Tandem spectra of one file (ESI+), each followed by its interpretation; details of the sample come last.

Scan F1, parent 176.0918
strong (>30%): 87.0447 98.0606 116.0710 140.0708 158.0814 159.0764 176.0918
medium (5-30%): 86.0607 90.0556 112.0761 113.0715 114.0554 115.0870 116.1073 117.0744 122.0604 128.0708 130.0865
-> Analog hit: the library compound | O=C(O)CCCNCC(O)CO | [M+H]+ | delta -2.0157 | -H2. Ion C7H14NO4+, neutral C7H13NO4. Treat the relationship as a lead only. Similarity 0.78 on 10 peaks. Retention 0.3 min.
Assigned peaks: 86.0607 = C4H8NO+ (C3H6O3 lost) | 87.0447 = C4H7O2+ (C3H7NO2 lost) | 90.0556 = C3H8NO2+ (C4H6O2 lost) | 98.0606 = C5H8NO+ (C2H6O3 lost) | 112.0761 = C6H10NO+ (CH2O2 + H2O lost) | 114.0554 = C5H8NO2+ (C2H6O2 lost) | 116.0710 = C5H10NO2+ (C2H4O2 lost) | 122.0604 = C7H8NO+ (3 H2O lost) | 140.0708 = C7H10NO2+ (2 H2O lost) | 158.0814 = C7H12NO3+ (H2O lost) | 176.0918 = precursor

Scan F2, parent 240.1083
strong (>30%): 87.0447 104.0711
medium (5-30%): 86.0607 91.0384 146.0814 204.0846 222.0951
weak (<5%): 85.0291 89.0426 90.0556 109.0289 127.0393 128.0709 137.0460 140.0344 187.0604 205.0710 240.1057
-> The ion is C8H18NO7+. This ion alone may not settle the call. (p = 0.90). Retention 0.3 min.
Assigned peaks: 86.0607 = C4H8NO+ | 87.0447 = C4H7O2+ | 91.0384 = C3H7O3+ | 104.0711 = C4H10NO2+ | 146.0814 = C6H12NO3+ (C2H6O4 lost) | 187.0604 = C8H11O5+ (2 H2O + NH3 lost) | 240.1057 = precursor

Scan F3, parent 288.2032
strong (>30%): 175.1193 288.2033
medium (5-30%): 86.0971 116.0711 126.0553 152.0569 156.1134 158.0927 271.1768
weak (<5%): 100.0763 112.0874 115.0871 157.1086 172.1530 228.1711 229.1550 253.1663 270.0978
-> Level 3: C12H25N5O3 | [M+H]+ | isoleucylarginine or isomer | CCC(C)C(N)C(=O)NC(CCCN=C(N)N)C(=O)O. Belongs to Organic acids and derivatives / Carboxylic acids and derivatives. Retention 0.4 min.
Assigned peaks: 86.0971 = C5H12N+ | 112.0874 = C5H10N3+ | 115.0871 = C5H11N2O+ | 116.0711 = C5H10NO2+ | 126.0553 = C6H8NO2+ | 156.1134 = C7H14N3O+ | 157.1086 = C6H13N4O+ | 158.0927 = C6H12N3O2+ | 175.1193 = C6H15N4O2+ | 228.1711 = C11H22N3O2+ (CH4N2O lost) | 229.1550 = C11H21N2O3+ (CH5N3 lost) | 253.1663 = C12H21N4O2+ (H2O + NH3 lost) | 271.1768 = C12H23N4O3+ (NH3 lost) | 288.2033 = precursor

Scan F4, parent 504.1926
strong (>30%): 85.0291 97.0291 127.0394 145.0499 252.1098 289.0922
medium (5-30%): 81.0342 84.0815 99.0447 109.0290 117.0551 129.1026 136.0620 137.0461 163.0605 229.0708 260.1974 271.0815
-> The ion is C18H34NO15+. Likely class: Organooxygen compounds. (p = 1.00). Retention 0.4 min.
Assigned peaks: 81.0342 = C5H5O+ | 85.0291 = C4H5O2+ | 97.0291 = C5H5O2+ | 99.0447 = C5H7O2+ | 109.0290 = C6H5O2+ | 117.0551 = C5H9O3+ | 127.0394 = C6H7O3+ | 145.0499 = C6H9O4+ | 163.0605 = C6H11O5+ | 229.0708 = C10H13O6+ | 252.1098 = C9H18NO7+ | 271.0815 = C12H15O7+

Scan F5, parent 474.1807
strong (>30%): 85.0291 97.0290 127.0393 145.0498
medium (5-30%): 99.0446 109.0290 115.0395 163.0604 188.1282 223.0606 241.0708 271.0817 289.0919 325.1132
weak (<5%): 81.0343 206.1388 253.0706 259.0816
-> Likely formula C17H28O14 ([M+NH4]+, ion C17H32NO14+). (p = 0.93). Retention 0.4 min.
Assigned peaks: 81.0343 = C5H5O+ | 85.0291 = C4H5O2+ | 97.0290 = C5H5O2+ | 99.0446 = C5H7O2+ | 109.0290 = C6H5O2+ | 115.0395 = C5H7O3+ | 127.0393 = C6H7O3+ | 145.0498 = C6H9O4+ | 163.0604 = C6H11O5+ | 188.1282 = C9H18NO3+ | 206.1388 = C9H20NO4+ | 223.0606 = C11H11O5+ | 241.0708 = C11H13O6+ | 253.0706 = C12H13O6+ | 259.0816 = C11H15O7+ | 325.1132 = C12H21O10+

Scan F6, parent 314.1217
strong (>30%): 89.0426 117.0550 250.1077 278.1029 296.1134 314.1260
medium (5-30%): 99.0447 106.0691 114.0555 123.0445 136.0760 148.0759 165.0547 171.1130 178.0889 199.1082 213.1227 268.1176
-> Likely formula C14H19NO7 ([M+H]+, ion C14H20NO7+). (p = 0.92). Retention 0.4 min.
Candidates for C14H19NO7 [M+H]+, with the chance of each: O=C(O)C(Cc1ccc(O)cc1)NCC1(O)OCC(O)C1O (in silico) (13%) | O=C(O)C(Cc1ccc(O)cc1)NCC(=O)C(O)C(O)CO (in silico) (6%) | none of these (81%)
Assigned peaks: 99.0447 = C5H7O2+ | 114.0555 = C5H8NO2+ | 117.0550 = C5H9O3+ | 123.0445 = C7H7O2+ | 136.0760 = C8H10NO+ | 148.0759 = C9H10NO+ | 165.0547 = C9H9O3+ | 250.1077 = C13H16NO4+ (CH2O2 + H2O lost) | 268.1176 = C13H18NO5+ (CH2O2 lost) | 278.1029 = C14H16NO5+ (2 H2O lost) | 296.1134 = C14H18NO6+ (H2O lost) | 314.1260 = precursor

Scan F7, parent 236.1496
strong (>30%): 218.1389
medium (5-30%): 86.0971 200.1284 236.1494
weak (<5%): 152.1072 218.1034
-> Likely formula C10H21NO5 ([M+H]+, ion C10H22NO5+). Likely class: Organooxygen compounds. (p = 0.99). Retention 0.4 min.
Assigned peaks: 86.0971 = C5H12N+ | 200.1284 = C10H18NO3+ (2 H2O lost) | 218.1389 = C10H20NO4+ (H2O lost) | 236.1494 = precursor

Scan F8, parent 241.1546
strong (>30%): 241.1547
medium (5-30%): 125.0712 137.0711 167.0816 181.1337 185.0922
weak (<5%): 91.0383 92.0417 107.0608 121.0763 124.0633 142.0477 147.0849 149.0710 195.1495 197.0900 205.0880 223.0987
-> The ion is C12H21N2O3+. (p = 0.99). Retention 0.4 min.
Assigned peaks: 91.0383 = C3H7O3+ | 107.0608 = C6H7N2+ | 121.0763 = C7H9N2+ | 125.0712 = C6H9N2O+ | 137.0711 = C7H9N2O+ | 167.0816 = C8H11N2O2+ (C4H10O lost) | 181.1337 = C10H17N2O+ (C2H4O2 lost) | 185.0922 = C8H13N2O3+ (C4H8 lost) | 195.1495 = C11H19N2O+ (CH2O2 lost) | 241.1547 = precursor

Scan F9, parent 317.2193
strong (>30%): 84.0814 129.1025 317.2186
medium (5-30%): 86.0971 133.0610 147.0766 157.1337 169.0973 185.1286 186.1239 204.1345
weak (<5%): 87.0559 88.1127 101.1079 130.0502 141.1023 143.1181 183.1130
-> Likely formula C14H28N4O4 ([M+H]+, ion C14H29N4O4+). (p = 0.98). Retention 0.5 min.
Candidates for C14H28N4O4 [M+H]+, with the chance of each: Lys-Gly-Ile, CCC(C)C(NC(=O)CNC(=O)C(N)CCCCN)C(=O)O (8%) | Lys-Gly-Leu, CC(C)CC(NC(=O)CNC(=O)C(N)CCCCN)C(=O)O (6%) | none of these (86%)
Assigned peaks: 84.0814 = C5H10N+ | 86.0971 = C5H12N+ | 129.1025 = C6H13N2O+ | 130.0502 = C5H8NO3+ | 133.0610 = C4H9N2O3+ | 141.1023 = C7H13N2O+ | 143.1181 = C7H15N2O+ | 147.0766 = C5H11N2O3+ | 157.1337 = C8H17N2O+ | 169.0973 = C8H13N2O2+ | 185.1286 = C9H17N2O2+ | 186.1239 = C8H16N3O2+ | 204.1345 = C8H18N3O3+ | 317.2186 = precursor

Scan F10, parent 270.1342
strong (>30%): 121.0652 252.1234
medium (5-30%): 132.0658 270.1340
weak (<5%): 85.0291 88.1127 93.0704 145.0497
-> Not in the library, but it fragments like 3-hydroxypentanoyl tyramine (CCC(O)CC(=O)NCCc1ccc(O)cc1) offset by +31.9898 = +O2. Likely C13H19NO5, observed as [M+H]+. Reads as two more oxygens. Treat the relationship as a lead only. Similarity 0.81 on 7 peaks. Retention 0.5 min.
Assigned peaks: 93.0704 = C7H9+ | 121.0652 = C8H9O+ | 132.0658 = C5H10NO3+ | 252.1234 = C13H18NO4+ (H2O lost) | 270.1340 = precursor

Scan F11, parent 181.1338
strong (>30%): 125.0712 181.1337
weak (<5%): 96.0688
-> Likely formula C10H16N2O ([M+H]+, ion C10H17N2O+). (p = 0.93). Retention 0.5 min.
Assigned peaks: 125.0712 = C6H9N2O+ (C4H8 lost) | 181.1337 = precursor

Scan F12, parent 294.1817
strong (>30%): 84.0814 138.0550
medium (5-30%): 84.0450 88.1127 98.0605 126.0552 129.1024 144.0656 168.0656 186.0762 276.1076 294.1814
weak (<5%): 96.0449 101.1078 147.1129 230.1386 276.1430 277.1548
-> The ion is C15H24N3O3+. Likely class: Carboxylic acids and derivatives. (p = 1.00). Retention 0.5 min.
Assigned peaks: 84.0450 = C4H6NO+ | 84.0814 = C5H10N+ | 88.1127 = C5H14N+ | 96.0449 = C5H6NO+ | 98.0605 = C5H8NO+ | 126.0552 = C6H8NO2+ | 129.1024 = C6H13N2O+ | 138.0550 = C7H8NO2+ | 144.0656 = C6H10NO3+ | 168.0656 = C8H10NO3+ | 277.1548 = C15H21N2O3+ (NH3 lost) | 294.1814 = precursor

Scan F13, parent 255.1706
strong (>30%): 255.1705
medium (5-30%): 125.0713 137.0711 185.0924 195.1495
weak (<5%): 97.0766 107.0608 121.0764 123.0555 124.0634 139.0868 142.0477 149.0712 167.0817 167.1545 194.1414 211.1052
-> The ion is C13H23N2O3+. (p = 0.94). Retention 0.7 min.
Assigned peaks: 107.0608 = C6H7N2+ | 121.0764 = C7H9N2+ | 125.0713 = C6H9N2O+ | 137.0711 = C7H9N2O+ | 139.0868 = C7H11N2O+ | 167.0817 = C8H11N2O2+ (C5H12O lost) | 167.1545 = C10H19N2+ (C3H4O3 lost) | 185.0924 = C8H13N2O3+ (C5H10 lost) | 195.1495 = C11H19N2O+ (C2H4O2 lost) | 255.1705 = precursor

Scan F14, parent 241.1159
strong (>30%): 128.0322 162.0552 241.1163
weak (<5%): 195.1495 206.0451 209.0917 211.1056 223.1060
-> Likely formula C9H18N2O4 ([M+Na]+, ion C9H18N2NaO4+). (p = 0.96). Retention 0.8 min.
Assigned peaks: 128.0322 = C3H7NNaO3+ | 211.1056 = C8H16N2NaO3+ (CH2O lost) | 223.1060 = C9H16N2NaO3+ (H2O lost) | 241.1163 = precursor

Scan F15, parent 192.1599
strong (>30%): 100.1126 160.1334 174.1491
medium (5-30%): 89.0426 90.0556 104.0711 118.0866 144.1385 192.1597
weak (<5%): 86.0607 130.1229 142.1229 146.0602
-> Likely formula C9H21NO3 ([M+H]+, ion C9H22NO3+). (p = 0.93). Retention 0.9 min.
Candidates for C9H21NO3 [M+H]+, with the chance of each: 2-(hydroxymethyl)-2-(3-methylbutylamino)propane-1,3-diol, CC(C)CCNC(CO)(CO)CO (24%) | 2-(hydroxymethyl)-2-(pentan-2-ylamino)propane-1,3-diol, CCCC(C)NC(CO)(CO)CO (19%) | 2-(hydroxymethyl)-2-(2-methylbutylamino)propane-1,3-diol, CCC(C)CNC(CO)(CO)CO (9%) | 4-(3-methylbutylamino)butane-1,2,3-triol, CC(C)CCNCC(O)C(O)CO (3%) | none of these (45%)
Assigned peaks: 90.0556 = C3H8NO2+ | 100.1126 = C6H14N+ (C3H8O3 lost) | 104.0711 = C4H10NO2+ (C5H12O lost) | 118.0866 = C5H12NO2+ (C4H10O lost) | 142.1229 = C8H16NO+ (CH6O2 lost) | 144.1385 = C8H18NO+ (CH4O2 lost) | 160.1334 = C8H18NO2+ (CH4O lost) | 174.1491 = C9H20NO2+ (H2O lost) | 192.1597 = precursor

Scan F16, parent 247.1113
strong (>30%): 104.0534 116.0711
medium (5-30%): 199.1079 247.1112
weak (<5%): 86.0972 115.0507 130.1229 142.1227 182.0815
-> The ion is C10H19N2O3S+. (p = 1.00). Retention 1.5 min.
Assigned peaks: 104.0534 = C4H10NS+ | 116.0711 = C5H10NO2+ | 130.1229 = C7H16NO+ | 199.1079 = C9H15N2O3+ (CH4S lost) | 247.1112 = precursor

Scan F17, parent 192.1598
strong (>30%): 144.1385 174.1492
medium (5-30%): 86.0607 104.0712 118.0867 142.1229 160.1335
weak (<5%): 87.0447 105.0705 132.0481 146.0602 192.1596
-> Likely formula C9H21NO3 ([M+H]+, ion C9H22NO3+). (p = 0.96). Retention 1.6 min.
Candidates for C9H21NO3 [M+H]+, with the chance of each: 2-(hydroxymethyl)-2-(3-methylbutylamino)propane-1,3-diol, CC(C)CCNC(CO)(CO)CO (24%) | 2-(hydroxymethyl)-2-(pentan-2-ylamino)propane-1,3-diol, CCCC(C)NC(CO)(CO)CO (19%) | 2-(hydroxymethyl)-2-(2-methylbutylamino)propane-1,3-diol, CCC(C)CNC(CO)(CO)CO (9%) | 4-(3-methylbutylamino)butane-1,2,3-triol, CC(C)CCNCC(O)C(O)CO (3%) | none of these (45%)
Assigned peaks: 86.0607 = C4H8NO+ | 104.0712 = C4H10NO2+ (C5H12O lost) | 118.0867 = C5H12NO2+ (C4H10O lost) | 142.1229 = C8H16NO+ (CH6O2 lost) | 144.1385 = C8H18NO+ (CH4O2 lost) | 160.1335 = C8H18NO2+ (CH4O lost) | 174.1492 = C9H20NO2+ (H2O lost) | 192.1596 = precursor

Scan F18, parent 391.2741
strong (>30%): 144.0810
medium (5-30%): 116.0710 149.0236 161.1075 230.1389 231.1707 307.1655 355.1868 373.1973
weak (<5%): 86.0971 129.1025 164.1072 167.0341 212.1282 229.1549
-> [M+H]+ of FA 16:4 amide of tryptamine, C26H34N2O; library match, given at the level the spectrum supports. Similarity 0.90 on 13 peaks. Retention 2.2 min.
Assigned peaks: 86.0971 = C5H12N+ | 129.1025 = C6H13N2O+ | 144.0810 = C10H10N+ | 161.1075 = C10H13N2+ | 164.1072 = C10H14NO+

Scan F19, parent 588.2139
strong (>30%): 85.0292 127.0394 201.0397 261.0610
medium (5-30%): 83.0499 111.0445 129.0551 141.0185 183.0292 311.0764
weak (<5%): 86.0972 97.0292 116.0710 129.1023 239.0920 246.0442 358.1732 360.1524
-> Likely formula C22H34O17 ([M+NH4]+, ion C22H38NO17+). (p = 0.98). Retention 2.2 min.
Assigned peaks: 83.0499 = C5H7O+ | 85.0292 = C4H5O2+ | 111.0445 = C6H7O2+ | 127.0394 = C6H7O3+ | 129.0551 = C6H9O3+ | 141.0185 = C6H5O4+ | 183.0292 = C8H7O5+ | 201.0397 = C8H9O6+ | 261.0610 = C10H13O8+ | 311.0764 = C14H15O8+

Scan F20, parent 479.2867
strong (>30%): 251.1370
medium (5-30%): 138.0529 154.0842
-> The ion is C22H40N4NaO6+. Likely class: Carboxylic acids and derivatives. (p = 0.97). Retention 2.3 min.
Assigned peaks: 138.0529 = C5H9NNaO2+ | 154.0842 = C6H13NNaO2+

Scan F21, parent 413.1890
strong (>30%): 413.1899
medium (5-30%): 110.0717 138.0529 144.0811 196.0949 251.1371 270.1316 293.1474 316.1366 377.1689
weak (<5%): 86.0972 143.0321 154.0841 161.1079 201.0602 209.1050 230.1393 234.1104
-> Likely formula C17H30N2O8 ([M+Na]+, ion C17H30N2NaO8+). Likely class: Carboxylic acids and derivatives. (p = 0.96). Retention 2.3 min.
Assigned peaks: 86.0972 = C5H12N+ | 138.0529 = C5H9NNaO2+ | 143.0321 = C4H8NaO4+ | 144.0811 = C10H10N+ | 154.0841 = C6H13NNaO2+ | 161.1079 = C10H13N2+ | 196.0949 = C8H15NNaO3+ | 201.0602 = C5H13O8+ | 230.1393 = C11H20NO4+ | 234.1104 = C11H17NNaO3+ | 251.1371 = C11H20N2NaO3+ | 270.1316 = C11H21NNaO5+ | 293.1474 = C13H22N2NaO4+ | 316.1366 = C12H23NNaO7+ (C5H7NO lost) | 413.1899 = precursor

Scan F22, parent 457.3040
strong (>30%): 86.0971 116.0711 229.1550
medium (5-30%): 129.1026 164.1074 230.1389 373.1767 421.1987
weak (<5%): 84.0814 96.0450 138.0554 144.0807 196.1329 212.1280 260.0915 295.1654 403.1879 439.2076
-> The ion is C22H41N4O6+. Likely class: Carboxylic acids and derivatives. (p = 0.98). Retention 2.4 min.
Assigned peaks: 86.0971 = C5H12N+ | 116.0711 = C5H10NO2+ | 129.1026 = C6H13N2O+ | 144.0807 = C10H10N+ | 164.1074 = C10H14NO+ | 229.1550 = C11H21N2O3+ | 230.1389 = C11H20NO4+

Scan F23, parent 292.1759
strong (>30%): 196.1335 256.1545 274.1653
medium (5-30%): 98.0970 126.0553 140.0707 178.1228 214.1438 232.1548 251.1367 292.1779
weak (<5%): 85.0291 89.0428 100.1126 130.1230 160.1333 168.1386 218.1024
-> Likely formula C13H25NO6 ([M+H]+, ion C13H26NO6+). (p = 0.84). Retention 2.5 min.
Assigned peaks: 98.0970 = C6H12N+ | 100.1126 = C6H14N+ | 126.0553 = C6H8NO2+ | 130.1230 = C7H16NO+ | 140.0707 = C7H10NO2+ | 178.1228 = C11H16NO+ | 196.1335 = C11H18NO2+ (C2H8O4 lost) | 214.1438 = C11H20NO3+ (C2H6O3 lost) | 232.1548 = C11H22NO4+ (C2H4O2 lost) | 256.1545 = C13H22NO4+ (2 H2O lost) | 274.1653 = C13H24NO5+ (H2O lost) | 292.1779 = precursor

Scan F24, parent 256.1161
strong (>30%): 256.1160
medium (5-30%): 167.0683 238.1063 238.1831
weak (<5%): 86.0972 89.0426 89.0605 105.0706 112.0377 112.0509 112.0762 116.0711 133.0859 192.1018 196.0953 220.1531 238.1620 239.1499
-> Likely formula C10H19NO5 ([M+Na]+, ion C10H19NNaO5+). (p = 0.94). Retention 2.5 min.
Assigned peaks: 86.0972 = C5H12N+ | 89.0605 = C4H9O2+ | 105.0706 = C8H9+ | 112.0377 = C3H7NNaO2+ | 112.0762 = C6H10NO+ | 116.0711 = C5H10NO2+ | 133.0859 = C6H13O3+ | 167.0683 = C7H12NaO3+ (C3H7NO2 lost) | 196.0953 = C8H15NNaO3+ (C2H4O2 lost) | 238.1063 = C10H17NNaO4+ (H2O lost) | 256.1160 = precursor

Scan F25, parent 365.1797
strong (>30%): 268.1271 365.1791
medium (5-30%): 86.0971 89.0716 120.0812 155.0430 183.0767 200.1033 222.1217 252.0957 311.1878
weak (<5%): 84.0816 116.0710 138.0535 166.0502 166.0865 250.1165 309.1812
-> Likely formula C15H26N4O5 ([M+Na]+, ion C15H26N4NaO5+). (p = 0.99). Retention 2.5 min.
Assigned peaks: 84.0816 = C5H10N+ | 86.0971 = C5H12N+ | 89.0716 = C3H9N2O+ | 116.0710 = C5H10NO2+ | 120.0812 = C8H10N+ | 138.0535 = C5H9NNaO2+ | 155.0430 = C4H8N2NaO3+ | 166.0502 = C8H8NO3+ | 166.0865 = C9H12NO2+ | 183.0767 = C8H11N2O3+ | 200.1033 = C8H14N3O3+ | 222.1217 = C9H17N3NaO2+ | 250.1165 = C10H17N3NaO3+ | 252.0957 = C9H15N3NaO4+ | 268.1271 = C10H19N3NaO4+ (C5H7NO lost) | 365.1791 = precursor

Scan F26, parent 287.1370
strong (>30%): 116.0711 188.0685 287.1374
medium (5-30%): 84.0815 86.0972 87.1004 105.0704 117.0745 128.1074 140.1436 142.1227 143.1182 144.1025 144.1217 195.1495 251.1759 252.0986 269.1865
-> Likely formula C14H20N2O3 ([M+Na]+, ion C14H20N2NaO3+). (p = 0.94). Retention 2.6 min.
Assigned peaks: 84.0815 = C5H10N+ | 86.0972 = C5H12N+ | 105.0704 = C8H9+ | 116.0711 = C5H10NO2+ | 128.1074 = C7H14NO+ | 140.1436 = C9H18N+ | 142.1227 = C8H16NO+ | 143.1182 = C7H15N2O+ | 144.1025 = C7H14NO2+ | 188.0685 = C9H11NNaO2+ (C5H9NO lost) | 195.1495 = C11H19N2O+ (C3HNaO2 lost) | 287.1374 = precursor

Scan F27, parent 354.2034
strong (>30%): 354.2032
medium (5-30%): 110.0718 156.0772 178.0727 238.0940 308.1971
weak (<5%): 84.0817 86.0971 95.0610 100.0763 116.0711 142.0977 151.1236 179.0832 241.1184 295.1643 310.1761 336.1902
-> Likely formula C17H27N3O5 ([M+H]+, ion C17H28N3O5+). Likely class: Carboxylic acids and derivatives. (p = 0.91). Retention 2.6 min.
Candidates for C17H27N3O5 [M+H]+, with the chance of each: O=C(O)CCCCCCCCCC(=O)NC(Cc1cnc[nH]1)C(=O)O (in silico) (20%) | CCCCCC1OC(O)CC1n1cnc(CC(NC(C)=O)C(=O)O)c1 (10%) | none of these (70%)
Assigned peaks: 84.0817 = C5H10N+ | 86.0971 = C5H12N+ | 95.0610 = C5H7N2+ | 100.0763 = C5H10NO+ | 110.0718 = C5H8N3+ | 116.0711 = C5H10NO2+ | 142.0977 = C6H12N3O+ | 151.1236 = C9H15N2+ | 156.0772 = C6H10N3O2+ | 241.1184 = C11H17N2O4+ | 308.1971 = C16H26N3O3+ (CH2O2 lost) | 310.1761 = C15H24N3O4+ (C2H4O lost) | 354.2032 = precursor

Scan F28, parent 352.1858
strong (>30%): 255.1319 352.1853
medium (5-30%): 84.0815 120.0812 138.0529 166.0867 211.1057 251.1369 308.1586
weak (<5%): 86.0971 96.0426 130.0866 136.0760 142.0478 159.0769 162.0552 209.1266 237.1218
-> Likely formula C15H27N3O5 ([M+Na]+, ion C15H27N3NaO5+). Likely class: Carboxylic acids and derivatives. (p = 0.98). Retention 2.7 min.
Assigned peaks: 84.0815 = C5H10N+ | 86.0971 = C5H12N+ | 96.0426 = C3H7NNaO+ | 120.0812 = C8H10N+ | 130.0866 = C6H12NO2+ | 136.0760 = C8H10NO+ | 138.0529 = C5H9NNaO2+ | 142.0478 = C4H9NNaO3+ | 159.0769 = C6H11N2O3+ | 162.0552 = C9H8NO2+ | 166.0867 = C9H12NO2+ | 209.1266 = C9H18N2NaO2+ | 211.1057 = C8H16N2NaO3+ | 237.1218 = C10H18N2NaO3+ | 251.1369 = C11H20N2NaO3+ | 255.1319 = C10H20N2NaO4+ (C5H7NO lost) | 308.1586 = C13H23N3NaO4+ (C2H4O lost) | 352.1853 = precursor

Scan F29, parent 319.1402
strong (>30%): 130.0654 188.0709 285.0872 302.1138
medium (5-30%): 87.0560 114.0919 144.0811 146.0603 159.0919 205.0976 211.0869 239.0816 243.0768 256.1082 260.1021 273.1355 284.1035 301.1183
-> Likely formula C15H18N4O4 ([M+H]+, ion C15H19N4O4+). (p = 0.90). Retention 2.7 min.
Candidates for C15H18N4O4 [M+H]+, with the chance of each: Asn-Trp, NC(=O)CC(N)C(=O)NC(Cc1c[nH]c2ccccc12)C(=O)O (49%) | none of these (51%)
Assigned peaks: 87.0560 = C3H7N2O+ | 114.0919 = C6H12NO+ | 130.0654 = C9H8N+ | 144.0811 = C10H10N+ | 146.0603 = C9H8NO+ | 159.0919 = C10H11N2+ | 188.0709 = C11H10NO2+ | 205.0976 = C11H13N2O2+ | 211.0869 = C13H11N2O+ | 239.0816 = C14H11N2O2+ (CH8N2O2 lost) | 243.0768 = C13H11N2O3+ (C2H8N2O lost) | 256.1082 = C14H14N3O2+ (CH5NO2 lost) | 273.1355 = C14H17N4O2+ (CH2O2 lost) | 284.1035 = C15H14N3O3+ (H2O + NH3 lost) | 302.1138 = C15H16N3O4+ (NH3 lost)

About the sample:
Organism: Mus musculus
Mass spectrometer: Q Exactive
Study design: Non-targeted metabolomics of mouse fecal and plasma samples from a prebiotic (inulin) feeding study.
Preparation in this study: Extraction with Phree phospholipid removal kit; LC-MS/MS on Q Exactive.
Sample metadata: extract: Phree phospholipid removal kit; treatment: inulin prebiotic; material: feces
Data set: Plasma and Fecal Samples
Tags: metabolomics, plasma
MassIVE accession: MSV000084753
